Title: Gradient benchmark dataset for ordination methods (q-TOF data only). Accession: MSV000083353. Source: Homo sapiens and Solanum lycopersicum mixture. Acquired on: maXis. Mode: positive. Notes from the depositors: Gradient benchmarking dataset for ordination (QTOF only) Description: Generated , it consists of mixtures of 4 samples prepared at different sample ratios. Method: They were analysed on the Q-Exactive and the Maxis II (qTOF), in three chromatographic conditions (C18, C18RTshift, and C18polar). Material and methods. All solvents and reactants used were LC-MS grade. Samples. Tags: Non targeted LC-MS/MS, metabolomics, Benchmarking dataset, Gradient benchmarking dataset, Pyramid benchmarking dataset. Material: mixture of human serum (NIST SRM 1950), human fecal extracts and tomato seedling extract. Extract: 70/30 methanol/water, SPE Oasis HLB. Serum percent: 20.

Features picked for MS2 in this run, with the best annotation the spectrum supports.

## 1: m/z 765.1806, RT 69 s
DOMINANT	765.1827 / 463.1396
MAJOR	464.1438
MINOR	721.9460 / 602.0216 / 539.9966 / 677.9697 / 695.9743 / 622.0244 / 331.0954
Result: [M+Na]+ of C32H38O20: quercetin 3-(2G-xylosylrutinoside), CC1OC(OCC2OC(Oc3c(-c4ccc(O)c(O)c4)oc4cc(O)cc(O)c4c3=O)C(OC3OCC(O)C(O)C3O)C(O)C2O)C(O)C(O)C1O, or an isomer much like it. Likely class: Flavonoids. Estimated probability 0.92.
Possible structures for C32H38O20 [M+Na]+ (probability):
  quercetin 3-(2G-xylosylrutinoside), CC1OC(OCC2OC(Oc3c(-c4ccc(O)c(O)c4)oc4cc(O)cc(O)c4c3=O)C(OC3OCC(O)C(O)C3O)C(O)C2O)C(O)C(O)C1O (0.08)
  CC1OC(OCC2OC(Oc3c(-c4ccc(O)c(O)c4)oc4cc(O)cc(O)c4c3=O)C(OC3OCC(O)(CO)C3O)C(O)C2O)C(O)C(O)C1O (0.07)
  Helicianeoide B, CC1OC(Oc2c(-c3ccc(O)c(O)c3)oc3cc(O)cc(O)c3c2=O)C(OC2OC(COC3OCC(O)C(O)C3O)C(O)C(O)C2O)C(O)C1O (0.04)
  CC1OC(OCC2OC(Oc3c(-c4ccc(O)c(O)c4)oc4cc(O)cc(O)c4c3=O)C(O)C(OC3OCC(O)C(O)C3O)C2O)C(O)C(O)C1O (0.03)
  none of these (0.78)

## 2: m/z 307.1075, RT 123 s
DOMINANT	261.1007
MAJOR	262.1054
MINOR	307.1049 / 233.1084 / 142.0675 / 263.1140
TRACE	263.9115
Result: Likely formula C18H14N2O3 ([M+H]+, ion C18H15N2O3+). Estimated probability 0.92.
Peaks:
  307.1049: precursor
  261.1007: C17H13N2O+ (CH2O2 lost)
  233.1084: C16H13N2+ (C2H2O3 lost)

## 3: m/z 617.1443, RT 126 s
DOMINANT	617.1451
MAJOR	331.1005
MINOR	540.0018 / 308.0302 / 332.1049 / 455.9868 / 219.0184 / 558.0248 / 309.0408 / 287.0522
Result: [M+Na]+ of C27H30O15: kaempferol-3-O-rutinoside, CC1OC(OCC2OC(Oc3c(-c4ccc(O)cc4)oc4cc(O)cc(O)c4c3=O)C(O)C(O)C2O)C(O)C(O)C1O, or an isomer much like it. Estimated probability 0.96.
Peaks:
  617.1451: precursor
  287.0522: C13H12NaO6+
Possible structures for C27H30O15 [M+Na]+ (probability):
  kaempferol-3-O-rutinoside, CC1OC(OCC2OC(Oc3c(-c4ccc(O)cc4)oc4cc(O)cc(O)c4c3=O)C(O)C(O)C2O)C(O)C(O)C1O (0.43)
  Kaempferol-7-O-neohesperidoside, CC1OC(OC2C(Oc3c(-c4ccc(O)cc4)oc4cc(O)cc(O)c4c3=O)OC(CO)C(O)C2O)C(O)C(O)C1O (0.04)
  CC1OC(OCC2OC(Oc3c(-c4ccc(O)c(O)c4)oc4cccc(O)c4c3=O)C(O)C(O)C2O)C(O)C(O)C1O (0.04)
  none of these (0.49)

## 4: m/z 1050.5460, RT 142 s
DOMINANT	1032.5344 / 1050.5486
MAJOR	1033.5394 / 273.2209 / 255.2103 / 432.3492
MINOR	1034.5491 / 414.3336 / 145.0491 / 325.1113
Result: Likely formula C50H83NO22 ([M+H]+, ion C50H84NO22+). Likely class: Steroids and steroid derivatives. Estimated probability 0.97.
Peaks:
  1050.5486: precursor
  1032.5344: C50H82NO21+ (H2O lost)
  432.3492: C27H46NO3+
  325.1113: C12H21O10+
  273.2209: C19H29O+
  255.2103: C19H27+
  145.0491: C6H9O4+
Possible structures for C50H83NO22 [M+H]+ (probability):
  Lycoperoside H, CC1CNC2C(C)C3C(CC4C5CCC6CC(OC7OC(CO)C(OC8OC(CO)C(O)C(OC9OCC(O)C(O)C9O)C8OC8OC(CO)C(O)C(O)C8O)C(O)C7O)CCC6(C)C5CCC43C)OC2(O)C1 (0.18)
  CC1CNC2(OC3CC4C5CCC6CC(OC7OC(CO)C(OC8OC(CO)C(O)C(OC9OCC(O)C(O)C9O)C8OC8OC(CO)C(O)C(O)C8O)C(O)C7O)CCC6(C)C5CCC4(C)C3C2C)C(O)C1 (in silico) (0.15)
  none of these (0.67)

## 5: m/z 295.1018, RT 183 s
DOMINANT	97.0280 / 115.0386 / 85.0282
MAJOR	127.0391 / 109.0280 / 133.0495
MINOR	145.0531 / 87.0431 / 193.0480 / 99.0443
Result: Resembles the [M+H-H2O]+ spectrum of Turanose (OCC1OC(OC2C(O)C(O)COC2(O)CO)C(O)C(O)C1O, m/z 325.1129); the precursor differs by -CH2O. That gives C11H19O9+. The link is tentative.
Peaks:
  133.0495: C5H9O4+
  127.0391: C6H7O3+
  115.0386: C5H7O3+
  109.0280: C6H5O2+
  99.0443: C5H7O2+
  97.0280: C5H5O2+
  85.0282: C4H5O2+

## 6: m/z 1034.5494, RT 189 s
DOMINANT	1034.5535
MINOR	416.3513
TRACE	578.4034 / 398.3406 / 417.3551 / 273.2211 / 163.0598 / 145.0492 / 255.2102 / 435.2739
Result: C50H83NO21, [M+H]+: Tomatine or an isomer (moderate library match). CC1CCC2(NC1)OC1CC3C4CCC5CC(OC6OC(CO)C(OC7OC(CO)C(O)C(OC8OCC(O)C(O)C8O)C7OC7OC(CO)C(O)C(O)C7O)C(O)C6O)CCC5(C)C4CCC3(C)C1C2C.
Peaks:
  1034.5535: precursor
  435.2739: C25H39O6+
  416.3513: C27H46NO2+
  398.3406: C27H44NO+
  273.2211: C19H29O+
  255.2102: C19H27+
  163.0598: C6H11O5+
  145.0492: C6H9O4+

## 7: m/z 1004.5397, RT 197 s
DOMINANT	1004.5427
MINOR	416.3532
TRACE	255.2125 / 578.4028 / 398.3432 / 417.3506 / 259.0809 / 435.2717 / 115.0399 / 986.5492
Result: Likely formula C49H81NO20 ([M+H]+, ion C49H82NO20+). Likely class: Steroids and steroid derivatives. Estimated probability 0.91.
Peaks:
  1004.5427: precursor
  578.4028: C33H56NO7+
  435.2717: C25H39O6+
  417.3506: C31H45+
  416.3532: C27H46NO2+
  398.3432: C27H44NO+
  259.0809: C11H15O7+

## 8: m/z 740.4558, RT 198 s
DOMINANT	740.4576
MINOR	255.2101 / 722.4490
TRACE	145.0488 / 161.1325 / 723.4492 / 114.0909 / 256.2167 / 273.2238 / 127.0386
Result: Likely formula C39H65NO12 ([M+H]+, ion C39H66NO12+). Likely class: Steroids and steroid derivatives. Estimated probability 0.92.
Peaks:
  740.4576: precursor
  722.4490: C39H64NO11+ (H2O lost)
  256.2167: C19H28+•
  255.2101: C19H27+
  161.1325: C12H17+
  145.0488: C6H9O4+
  127.0386: C6H7O3+
  114.0909: C6H12NO+
Possible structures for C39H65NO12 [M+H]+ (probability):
  gamma-Tomatine, CC1CCC2(NC1)OC1CC3C4CCC5CC(OC6OC(CO)C(OC7OC(CO)C(O)C(O)C7O)C(O)C6O)CCC5(C)C4CCC3(C)C1C2C (0.30)
  CC1CCC2(NC1)OC1CC3C4CCC5CC(OC6OC(CO)C(O)C(O)C6OC6OC(CO)C(O)C(O)C6O)CCC5(C)C4CCC3(C)C1C2C (in silico) (0.04)
  none of these (0.66)

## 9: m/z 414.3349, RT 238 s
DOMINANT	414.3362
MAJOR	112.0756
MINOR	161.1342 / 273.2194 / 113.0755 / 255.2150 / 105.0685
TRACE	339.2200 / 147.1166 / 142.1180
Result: The ion is C27H44NO2+. Likely class: Steroids and steroid derivatives. Estimated probability 0.99.
Peaks:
  414.3362: precursor
  273.2194: C19H29O+
  147.1166: C11H15+
  112.0756: C6H10NO+
Possible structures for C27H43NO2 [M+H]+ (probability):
  Rubijervine, CC1CCC2C(C)C3C(CC4C5CC=C6CC(O)CCC6(C)C5CC(O)C43C)N2C1 (0.27)
  CC(CC1CCN(C)C1=O)C1CCC2C3CC=C4CC(O)CCC4(C)C3CCC12C (0.11)
  CC(CN1CCCC(=O)C1)C1CCC2C3CC=C4CC(O)CCC4(C)C3CCC12C (0.09)
  CC(C1=NCC(C)(O)CC1)C1CCC2C3CC=C4CC(O)CCC4(C)C3CCC12C (0.08)
  CC(CN1CCC(=O)CC1)C1CCC2C3CC=C4CC(O)CCC4(C)C3CCC12C (0.07)
  none of these (0.38)

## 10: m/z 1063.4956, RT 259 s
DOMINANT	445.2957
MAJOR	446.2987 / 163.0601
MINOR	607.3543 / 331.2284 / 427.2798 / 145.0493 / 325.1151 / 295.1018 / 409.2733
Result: Likely formula C50H78O24 ([M+H]+, ion C50H79O24+). Likely class: Steroids and steroid derivatives. Estimated probability 0.95.
Peaks:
  607.3543: C26H55O15+
  445.2957: C27H41O5+
  409.2733: C27H37O3+
  331.2284: C21H31O3+
  295.1018: C11H19O9+
  163.0601: C6H11O5+
  145.0493: C6H9O4+
Possible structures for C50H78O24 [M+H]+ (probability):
  CC1CCC2(OC1)OC1CC3C4CCC5CC(OC6OC(CO)C(OC7OC(CO)C(O)C(OC8OCC(O)C(O)C8O)C7OC7OC(CO)C(O)C(O)C7O)C(O)C6O)C(O)CC5(C)C4=CC(=O)C3(C)C1C2C (0.30)
  none of these (0.70)

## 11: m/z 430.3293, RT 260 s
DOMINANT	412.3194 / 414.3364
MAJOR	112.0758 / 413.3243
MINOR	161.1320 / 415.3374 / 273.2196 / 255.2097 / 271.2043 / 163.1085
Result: The ion is C27H44NO3+. Estimated probability 1.00.
Peaks:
  412.3194: C27H42NO2+ (H2O lost)
  273.2196: C19H29O+
  271.2043: C19H27O+
  255.2097: C19H27+
  161.1320: C12H17+
  112.0758: C6H10NO+

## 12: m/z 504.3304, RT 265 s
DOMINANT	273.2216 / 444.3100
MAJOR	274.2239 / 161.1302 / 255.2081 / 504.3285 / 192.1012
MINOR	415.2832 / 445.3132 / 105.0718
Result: Likely formula C29H45NO6 ([M+H]+, ion C29H46NO6+). Likely class: Steroids and steroid derivatives. Estimated probability 0.92.
Peaks:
  504.3285: precursor
  444.3100: C27H42NO4+ (C2H4O2 lost)
  415.2832: C26H39O4+ (C3H7NO2 lost)
  273.2216: C19H29O+
  192.1012: C11H14NO2+
Possible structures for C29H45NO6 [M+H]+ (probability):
  CC(=O)OC1CC(C(=O)O)CNC12OC1CC3C4CCC5CC(O)CCC5(C)C4CCC3(C)C1C2C (in silico) (0.11)
  none of these (0.89)

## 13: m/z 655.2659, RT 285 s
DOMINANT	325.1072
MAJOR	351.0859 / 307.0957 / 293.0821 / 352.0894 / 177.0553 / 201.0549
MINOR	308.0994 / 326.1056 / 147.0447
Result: Likely formula C37H38N2O9 ([M+H]+, ion C37H39N2O9+). Likely class: 2-arylbenzofuran flavonoids. Estimated probability 0.94.
Peaks:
  351.0859: C20H15O6+
  326.1056: C21H14N2O2+•
  325.1072: C19H17O5+
  307.0957: C19H15O4+
  293.0821: C18H13O4+
  201.0549: C12H9O3+
  177.0553: C10H9O3+
  147.0447: C9H7O2+
Possible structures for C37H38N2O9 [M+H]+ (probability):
  COc1cc(CCNC(=O)C=Cc2cc(OC)c3c(c2)C(C(=O)NCCc2ccc(O)cc2)C(c2ccc(O)c(OC)c2)O3)ccc1O (in silico) (0.16)
  COc1cc(C2Oc3c(OC)cc(C=CC(=O)NCCCc4ccc(O)cc4)cc3C2C(=O)NCC(O)c2ccc(O)cc2)ccc1O (in silico) (0.03)
  none of these (0.81)

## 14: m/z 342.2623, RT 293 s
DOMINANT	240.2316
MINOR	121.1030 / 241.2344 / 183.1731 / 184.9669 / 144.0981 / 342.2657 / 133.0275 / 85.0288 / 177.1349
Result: The ion is C19H36NO4+. Likely class: Fatty Acyls. Estimated probability 1.00.
Peaks:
  342.2657: precursor
  240.2316: C15H30NO+
  183.1731: C12H23O+
  133.0275: C8H5O2+
  85.0288: C4H5O2+

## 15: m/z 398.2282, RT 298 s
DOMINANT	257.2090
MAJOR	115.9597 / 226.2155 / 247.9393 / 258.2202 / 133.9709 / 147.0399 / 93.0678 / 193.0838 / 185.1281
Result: [M+H]+ of LPE 12:0, C17H36NO7P (rule-based lipid annotation).
Peaks:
  226.2155: C14H28NO+

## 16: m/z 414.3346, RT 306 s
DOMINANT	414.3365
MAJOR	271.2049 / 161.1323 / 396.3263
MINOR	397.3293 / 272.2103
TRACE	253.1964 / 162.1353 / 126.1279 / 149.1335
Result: The ion is C27H44NO2+. Likely class: Steroids and steroid derivatives. Possibly formed in the source. Estimated probability 1.00.
Peaks:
  414.3365: precursor
  396.3263: C27H42NO+ (H2O lost)
  271.2049: C19H27O+
  161.1323: C12H17+
  126.1279: C8H16N+

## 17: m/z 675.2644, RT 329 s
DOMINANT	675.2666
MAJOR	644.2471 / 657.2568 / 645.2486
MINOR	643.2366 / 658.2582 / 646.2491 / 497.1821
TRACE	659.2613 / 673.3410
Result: C32H40FN4O11+ fits the precursor and fragments; [M+H]+ of C32H39FN4O11. Structure not assigned.
Peaks:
  675.2666: precursor
  657.2568: C32H38FN4O10+ (H2O lost)
  644.2471: C31H37FN4O10+•
  643.2366: C31H36FN4O10+ (CH4O lost)

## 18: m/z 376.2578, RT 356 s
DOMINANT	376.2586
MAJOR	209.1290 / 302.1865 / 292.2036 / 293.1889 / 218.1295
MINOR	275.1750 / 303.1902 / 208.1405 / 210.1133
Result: The ion is C21H34N3O3+. Likely class: Benzene and substituted derivatives. Estimated probability 0.94.
Peaks:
  376.2586: precursor
  302.1865: C17H24N3O2+ (C4H10O lost)
  292.2036: C18H28O3+•
  275.1750: C16H23N2O2+
  218.1295: C12H16N3O+
  210.1133: C11H16NO3+
  209.1290: C11H17N2O2+

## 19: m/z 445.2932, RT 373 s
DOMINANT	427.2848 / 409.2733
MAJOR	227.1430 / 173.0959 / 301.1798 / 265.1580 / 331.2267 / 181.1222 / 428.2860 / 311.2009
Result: The ion is C27H41O5+. Estimated probability 1.00.
Peaks:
  427.2848: C27H39O4+ (H2O lost)
  409.2733: C27H37O3+ (2 H2O lost)
  331.2267: C21H31O3+
  311.2009: C21H27O2+
  301.1798: C19H25O3+
  227.1430: C16H19O+
  181.1222: C11H17O2+
  173.0959: C12H13O+

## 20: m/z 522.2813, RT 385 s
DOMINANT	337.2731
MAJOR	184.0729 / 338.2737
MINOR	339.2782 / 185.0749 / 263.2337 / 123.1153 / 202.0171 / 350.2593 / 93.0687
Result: Lipid LPS 18:2 (C24H44NO9P, [M+H]+); chains and positions are not fixed. Estimated probability 0.92.
Peaks:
  337.2731: C21H37O3+
  184.0729: C5H15NO4P+

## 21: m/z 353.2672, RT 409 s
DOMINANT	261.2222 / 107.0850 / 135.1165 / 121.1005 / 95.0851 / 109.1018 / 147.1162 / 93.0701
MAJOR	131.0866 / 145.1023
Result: Likely formula C21H36O4 ([M+H]+, ion C21H37O4+). Estimated probability 0.92.
Peaks:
  261.2222: C18H29O+ (C3H8O3 lost)
  147.1162: C11H15+
  135.1165: C10H15+
  121.1005: C9H13+
  109.1018: C8H13+
  107.0850: C8H11+
  95.0851: C7H11+
  93.0701: C7H9+

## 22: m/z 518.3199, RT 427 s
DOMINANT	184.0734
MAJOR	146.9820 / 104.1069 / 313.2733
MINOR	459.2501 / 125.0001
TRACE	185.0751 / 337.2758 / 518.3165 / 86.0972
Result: The ion is C24H50NNaO7P+. Likely class: Glycerophospholipids. Estimated probability 1.00.
Peaks:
  518.3165: precursor
  459.2501: C21H41NaO7P+ (C3H9N lost)
  313.2733: C19H37O3+
  146.9820: C2H5NaO4P+
  104.1069: C5H14NO+

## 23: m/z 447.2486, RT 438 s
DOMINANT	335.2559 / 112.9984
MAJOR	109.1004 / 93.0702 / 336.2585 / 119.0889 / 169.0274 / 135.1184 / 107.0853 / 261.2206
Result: Likely formula C22H39O7P ([M+H]+, ion C22H40O7P+). Likely class: Glycerophospholipids. Estimated probability 0.94.
Peaks:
  335.2559: C21H35O3+
  261.2206: C18H29O+
  109.1004: C8H13+
  107.0853: C8H11+
  93.0702: C7H9+
Possible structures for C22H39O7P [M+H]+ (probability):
  CCC=CCC=CCC=CCCCCCCCC(=O)OCC(O)COP(=O)(O)OC (in silico) (0.11)
  CCC=CCC=CCC=CCCCCCCCC(=O)OC(CO)COP(=O)(O)OC (in silico) (0.04)
  none of these (0.85)

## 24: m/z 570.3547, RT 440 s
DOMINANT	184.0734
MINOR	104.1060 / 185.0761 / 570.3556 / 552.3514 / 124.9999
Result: [M+H]+ of LPC 22:5, C30H52NO7P (rule-based lipid annotation).
Peaks:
  570.3556: precursor
  184.0734: C5H15NO4P+
  124.9999: C2H6O4P+
  104.1060: C5H14NO+

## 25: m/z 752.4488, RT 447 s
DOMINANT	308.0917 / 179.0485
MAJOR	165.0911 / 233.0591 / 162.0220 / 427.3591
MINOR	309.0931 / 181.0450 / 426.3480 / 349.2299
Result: Likely formula C39H65N3O9S ([M+H]+, ion C39H66N3O9S+). Estimated probability 0.93.
Peaks:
  426.3480: C27H44N3O+
  349.2299: C20H33N2OS+
  181.0450: C4H9N2O6+
  165.0911: C10H13O2+
  162.0220: C5H8NO3S+

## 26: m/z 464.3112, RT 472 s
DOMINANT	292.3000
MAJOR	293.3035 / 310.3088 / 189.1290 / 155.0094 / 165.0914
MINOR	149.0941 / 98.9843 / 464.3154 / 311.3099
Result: Likely formula C23H46NO6P ([M+H]+, ion C23H47NO6P+). Likely class: Glycerophospholipids. Estimated probability 0.94.
Peaks:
  464.3154: precursor
  310.3088: C20H40NO+
  292.3000: C20H38N+
  165.0914: C10H13O2+
  155.0094: C3H8O5P+
  98.9843: H4O4P+
Possible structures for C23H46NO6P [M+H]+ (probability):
  CCCCCC=CCC=CCCCCCCCCNCCOP(=O)(O)OCC(O)CO (in silico) (0.14)
  none of these (0.86)

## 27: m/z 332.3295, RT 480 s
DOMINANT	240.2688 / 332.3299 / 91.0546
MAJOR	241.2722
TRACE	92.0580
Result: [M]+ of C23H42N: Benzyl-dimethyl-tetradecylammonium, CCCCCCCCCCCCCC[N+](C)(C)Cc1ccccc1, or an isomer much like it. Estimated probability 0.96.
Peaks:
  332.3299: precursor
  240.2688: C16H34N+ (C7H8 lost)
  91.0546: C7H7+
Possible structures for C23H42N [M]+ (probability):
  Benzyl-dimethyl-tetradecylammonium, CCCCCCCCCCCCCC[N+](C)(C)Cc1ccccc1 (0.49)
  none of these (0.51)

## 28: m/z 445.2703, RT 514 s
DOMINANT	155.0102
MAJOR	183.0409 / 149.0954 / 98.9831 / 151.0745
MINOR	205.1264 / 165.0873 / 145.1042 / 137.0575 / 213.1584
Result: The ion is C23H42O6P+. This ion alone may not settle the call. Estimated probability 0.94.
Peaks:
  183.0409: C5H12O5P+
  155.0102: C3H8O5P+
  151.0745: C9H11O2+
  149.0954: C10H13O+
  98.9831: H4O4P+

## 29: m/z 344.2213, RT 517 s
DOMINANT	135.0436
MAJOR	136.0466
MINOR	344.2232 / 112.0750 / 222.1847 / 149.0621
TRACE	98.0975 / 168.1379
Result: The ion is C21H30NO3+. Estimated probability 1.00.
Peaks:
  344.2232: precursor
  222.1847: C14H24NO+
  135.0436: C8H7O2+
  112.0750: C6H10NO+

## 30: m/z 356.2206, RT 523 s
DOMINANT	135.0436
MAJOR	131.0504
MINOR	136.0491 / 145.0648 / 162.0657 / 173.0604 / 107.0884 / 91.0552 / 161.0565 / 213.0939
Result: The ion is C22H30NO3+. Likely class: Benzodioxoles. Estimated probability 0.99.
Peaks:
  173.0604: C11H9O2+
  145.0648: C10H9O+
  135.0436: C8H7O2+
